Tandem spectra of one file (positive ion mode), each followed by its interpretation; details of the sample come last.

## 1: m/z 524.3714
104.1069, 234 (C5H14NO+)
124.9995, 67 (C2H6O4P+)
184.0736, 675 (C5H15NO4P+)
185.0786, 20
258.1124, 34
341.3064, 38 (C21H41O3+ (C5H14NO4P lost))
506.3614, 59 (C26H53NO6P+ (H2O lost))
507.3671, 19
524.3710, 1000 (C26H55NO7P+ (precursor))
What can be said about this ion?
[M+H]+ of LPC 18:0, C26H54NO7P (rule-based lipid annotation). Branching and the place of the chain on the backbone are not determined. RT 5.7 min.

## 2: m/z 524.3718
86.0956, 12
104.1072, 161 (C5H14NO+)
125.0004, 27 (C2H6O4P+)
184.0743, 504 (C5H15NO4P+)
185.0763, 37
258.1083, 22 (C8H21NO6P+)
341.3126, 11
506.3584, 39 (C26H53NO6P+ (H2O lost))
524.3721, 1000 (C26H55NO7P+ (precursor))
What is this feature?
Level 3: LPC 18:0 | C26H54NO7P | [M+H]+. The spectrum gives chain length, not branching or attachment site. RT 5.7 min.

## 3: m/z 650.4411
125.0009, 31
184.0732, 1000 (C5H15NO4P+)
185.0737, 48
404.0396, 21
602.7684, 24
650.4390, 953 (C33H65NO9P+ (precursor))
What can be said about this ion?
Composition C33H65NO9P+; not identified further. Class: Glycerophospholipids. Confidence 1.00. RT 6.1 min.

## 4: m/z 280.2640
81.0711, 126 (C6H9+ (C12H25NO lost))
95.0844, 133 (C7H11+ (C11H23NO lost))
97.1026, 56
109.1027, 71
123.1171, 105 (C9H15+ (C9H19NO lost))
128.1055, 89
133.1015, 99 (C10H13+ (C8H21NO lost))
137.1312, 62
161.1323, 72
165.1633, 80 (C12H21+ (C6H13NO lost))
179.1829, 66
245.2275, 401 (C18H29+ (H2O + NH3 lost))
263.2360, 650 (C18H31O+ (NH3 lost))
280.2630, 1000 (C18H34NO+ (precursor))
What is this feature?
Composition C18H34NO+; not identified further. Confidence 1.00. RT 6.2 min.

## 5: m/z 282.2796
83.0858, 27 (C6H11+ (C12H25NO lost))
95.0854, 19 (C7H11+ (C11H25NO lost))
97.1009, 33 (C7H13+ (C11H23NO lost))
100.0762, 16 (C5H10NO+ (C13H26 lost))
111.1169, 23 (C8H15+ (C10H21NO lost))
114.0916, 19 (C6H12NO+ (C12H24 lost))
128.1069, 18 (C7H14NO+ (C11H22 lost))
135.1174, 21 (C10H15+ (C8H21NO lost))
142.1225, 17 (C8H16NO+ (C10H20 lost))
149.1333, 17 (C11H17+ (C7H19NO lost))
247.2428, 55 (C18H31+ (H2O + NH3 lost))
265.2530, 106 (C18H33O+ (NH3 lost))
266.2568, 17
282.2797, 1000 (C18H36NO+ (precursor))
Which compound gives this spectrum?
Composition C18H36NO+; not identified further. Class: Fatty Acyls. Confidence 0.99. RT 6.9 min.

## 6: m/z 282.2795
81.0687, 27 (C6H9+)
83.0847, 59 (C6H11+ (C12H25NO lost))
95.0861, 33 (C7H11+ (C11H25NO lost))
97.1011, 54 (C7H13+ (C11H23NO lost))
100.0761, 34 (C5H10NO+ (C13H26 lost))
111.0805, 29 (C7H11O+ (C11H25N lost))
111.1163, 31 (C8H15+ (C10H21NO lost))
114.0909, 40 (C6H12NO+ (C12H24 lost))
121.1001, 33 (C9H13+ (C9H23NO lost))
128.1073, 36 (C7H14NO+ (C11H22 lost))
135.1169, 39 (C10H15+ (C8H21NO lost))
247.2424, 78 (C18H31+ (H2O + NH3 lost))
265.2526, 121 (C18H33O+ (NH3 lost))
282.2795, 1000 (C18H36NO+ (precursor))
Best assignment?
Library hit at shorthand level: FA 18:1 amide | C18H35NO | [M+H]+. Belongs to fatty acid amide. RT 6.9 min.

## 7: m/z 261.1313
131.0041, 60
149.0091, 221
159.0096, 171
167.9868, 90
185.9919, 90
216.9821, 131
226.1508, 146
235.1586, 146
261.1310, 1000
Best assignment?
Not annotated. RT 8.1 min.

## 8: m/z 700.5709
175.0765, 87 (C11H11O2+)
184.0733, 403
252.2717, 457
253.2753, 129
256.2632, 83 (C16H34NO+)
264.2699, 1000 (C18H34N+)
282.2789, 347 (C18H36NO+)
503.5025, 89
520.5120, 354 (C34H66NO2+ (C6H12O6 lost))
521.5045, 133 (C38H65+ (C2H13NO8 lost))
538.5192, 195 (C34H68NO3+ (C6H10O5 lost))
682.5615, 710 (C40H76NO7+ (H2O lost))
683.5521, 269
697.5148, 89
What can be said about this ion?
hexosylceramide; HexCer 18:1;O2/16:0; C40H77NO8; [M+H]+. Double-bond positions are not determined. RT 10.7 min.

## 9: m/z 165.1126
82.0289, 89
106.0654, 108 (C7H8N+ (CH5N3 lost))
124.0877, 327 (C6H10N3+ (C2H3N lost))
125.0821, 176 (C5H9N4+ (C3H4 lost))
148.0880, 556 (C8H10N3+ (NH3 lost))
149.0683, 71
149.1198, 80
165.1132, 1000 (C8H13N4+ (precursor))
Identity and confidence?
Tentative composition C8H13N4+. Confidence 0.52. RT 14.6 min.

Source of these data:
Organism or sample type: Mus musculus
Acquired on: maXis
Health: autism spectrum disorder model
Data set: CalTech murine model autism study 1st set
